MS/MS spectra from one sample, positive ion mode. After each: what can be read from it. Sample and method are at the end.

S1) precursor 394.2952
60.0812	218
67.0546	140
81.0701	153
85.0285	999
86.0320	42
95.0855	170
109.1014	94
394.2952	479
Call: Level 3: CAR 16:3 | C23H39NO4 | [M+H]+. Double-bond position and branching are not determined. RT = 276 s.
Peak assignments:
60.0812 C3H10N+
67.0546 C5H7+
81.0701 C6H9+
85.0285 C4H5O2+
95.0855 C7H11+
109.1014 C8H13+
394.2952 C23H40NO4+ (precursor)

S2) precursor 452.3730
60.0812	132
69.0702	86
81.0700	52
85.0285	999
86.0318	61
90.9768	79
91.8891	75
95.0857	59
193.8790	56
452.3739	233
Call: Ion formula C27H50NO4+; adduct and structure open. Class: Fatty Acyls. RT = 334 s.
Peak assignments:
60.0812 C3H10N+
69.0702 C5H9+
81.0700 C6H9+
85.0285 C4H5O2+
95.0857 C7H11+
452.3739 C27H50NO4+ (precursor)

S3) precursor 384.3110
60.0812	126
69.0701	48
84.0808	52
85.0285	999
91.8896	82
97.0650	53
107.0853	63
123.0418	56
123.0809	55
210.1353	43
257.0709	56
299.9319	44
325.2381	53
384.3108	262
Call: Fragments are those of a acylcarnitine. Mass fits CAR 15:1, C22H41NO4, as [M+H]+. RT = 293 s.
Peak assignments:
60.0812 C3H10N+
69.0701 C5H9+
84.0808 C5H10N+
85.0285 C4H5O2+
97.0650 C6H9O+
107.0853 C8H11+
123.0809 C8H11O+
325.2381 C19H33O4+ (loss of C3H9N)
384.3108 C22H42NO4+ (precursor)

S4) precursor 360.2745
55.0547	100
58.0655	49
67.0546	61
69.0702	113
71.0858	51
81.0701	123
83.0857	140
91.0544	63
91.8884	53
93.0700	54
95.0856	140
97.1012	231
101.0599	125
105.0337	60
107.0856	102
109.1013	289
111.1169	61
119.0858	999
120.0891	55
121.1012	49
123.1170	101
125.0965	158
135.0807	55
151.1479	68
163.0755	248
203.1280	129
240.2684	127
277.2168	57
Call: Ion formula C19H38NO5+; adduct and structure open. RT = 343 s.
Peak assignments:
55.0547 C4H7+
67.0546 C5H7+
69.0702 C5H9+
71.0858 C5H11+
81.0701 C6H9+
83.0857 C6H11+
91.0544 C7H7+
93.0700 C7H9+
95.0856 C7H11+
97.1012 C7H13+
101.0599 C5H9O2+
105.0337 C7H5O+
107.0856 C8H11+
109.1013 C8H13+
111.1169 C8H15+
119.0858 C9H11+
121.1012 C9H13+
123.1170 C9H15+
125.0965 C8H13O+
135.0807 C9H11O+
151.1479 C11H19+
163.0755 C10H11O2+
203.1280 C10H19O4+
240.2684 C16H34N+
277.2168 C18H29O2+ (loss of CH9NO3)

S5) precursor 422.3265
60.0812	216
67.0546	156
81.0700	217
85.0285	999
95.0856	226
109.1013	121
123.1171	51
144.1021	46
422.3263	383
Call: [M+H]+ of CAR 18:3, C25H43NO4 (rule-based lipid annotation). RT = 298 s.
Peak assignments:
60.0812 C3H10N+
67.0546 C5H7+
81.0700 C6H9+
85.0285 C4H5O2+
95.0856 C7H11+
109.1013 C8H13+
123.1171 C9H15+
144.1021 C7H14NO2+
422.3263 C25H44NO4+ (precursor)

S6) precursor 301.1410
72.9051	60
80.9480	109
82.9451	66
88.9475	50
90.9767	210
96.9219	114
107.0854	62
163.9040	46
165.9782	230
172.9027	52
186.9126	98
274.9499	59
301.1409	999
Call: No confident match or formula. RT = 346 s

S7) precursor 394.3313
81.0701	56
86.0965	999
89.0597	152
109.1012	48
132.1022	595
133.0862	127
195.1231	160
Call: Ion C24H44NO3+, likely [M+H]+ of C24H43NO3; structure open. Class: Carboxylic acids and derivatives. RT = 398 s.
Peak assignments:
81.0701 C6H9+
86.0965 C5H12N+
109.1012 C8H13+
132.1022 C6H14NO2+

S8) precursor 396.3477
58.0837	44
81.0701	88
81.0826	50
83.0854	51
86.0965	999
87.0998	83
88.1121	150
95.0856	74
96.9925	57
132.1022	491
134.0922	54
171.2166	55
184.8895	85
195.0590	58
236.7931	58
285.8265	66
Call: [M+H]+ of C24H45NO3. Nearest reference: FA 18:1 amide of leucine; the fit is partial. RT = 419 s.
Peak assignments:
81.0701 C6H9+
83.0854 C6H11+
86.0965 C5H12N+
95.0856 C7H11+
132.1022 C6H14NO2+

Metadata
Sample origin: Mus musculus
Mass spectrometer: Q Exactive
Sample: material: feces; treatment: mono-colonized with Fusobacterium mortiforum
Data set: Mono-Colonized GF Reporter Mice
